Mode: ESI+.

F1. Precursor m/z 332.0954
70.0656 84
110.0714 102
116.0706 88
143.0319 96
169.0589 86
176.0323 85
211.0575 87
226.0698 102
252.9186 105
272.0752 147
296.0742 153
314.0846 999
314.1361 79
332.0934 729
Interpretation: C11H19NO9, [M+Na]+: N-acetylneuraminate or an isomer (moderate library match). CC(O)=NC1C(O)CC(O)(C(=O)O)OC1C(O)C(O)CO. Class: Organic oxygen compounds / Organooxygen compounds. It comes off at 19 s.
Peaks: 143.0319 C4H8NaO4+; 211.0575 C8H12NaO5+; 226.0698 C8H13NNaO5+; 272.0752 C9H15NNaO7+ (C2H4O2 lost); 314.0846 C11H17NNaO8+ (H2O lost); 332.0934 precursor

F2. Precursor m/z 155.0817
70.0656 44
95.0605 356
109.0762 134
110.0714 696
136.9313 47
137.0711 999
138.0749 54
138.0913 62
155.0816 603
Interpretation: Ion C7H11N2O2+, likely [M+H]+ of C7H10N2O2; structure open. It comes off at 19 s.
Structure candidates for C7H10N2O2 [M+H]+, most likely first: 3-(1-methylimidazol-4-yl)propanoic acid, Cn1cnc(CCC(=O)O)c1: 13%; none of these: 87%
Peaks: 70.0656 C4H8N+ (C3H3NO2 lost); 95.0605 C5H7N2+ (C2H4O2 lost); 109.0762 C6H9N2+ (CH2O2 lost); 137.0711 C7H9N2O+ (H2O lost); 155.0816 precursor

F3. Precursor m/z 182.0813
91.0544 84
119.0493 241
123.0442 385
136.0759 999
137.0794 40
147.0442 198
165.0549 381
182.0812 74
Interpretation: Tyrosine, C9H11NO3, [M+H]+, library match (level 2). SMILES NC(Cc1ccc(O)cc1)C(=O)O. Compound class: Carboxylic acids and derivatives. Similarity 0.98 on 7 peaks. It comes off at 20 s.
Peaks: 91.0544 C7H7+ (C2H5NO3 lost); 119.0493 C8H7O+ (CH5NO2 lost); 123.0442 C7H7O2+ (C2H5NO lost); 136.0759 C8H10NO+ (CH2O2 lost); 147.0442 C9H7O2+ (H2O + NH3 lost); 165.0549 C9H9O3+ (NH3 lost); 182.0812 precursor

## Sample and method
Organism or sample type: Homo sapiens
Acquired on: Q Exactive
Study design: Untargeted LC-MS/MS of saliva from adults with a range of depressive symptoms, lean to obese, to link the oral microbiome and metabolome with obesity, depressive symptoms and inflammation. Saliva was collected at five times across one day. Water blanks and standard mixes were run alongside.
This injection: time: 12:00 h; material: saliva; extract: 80% methanol
Data set: SEED - Saliva Dataset
Tags: saliva, human, SEED
Repository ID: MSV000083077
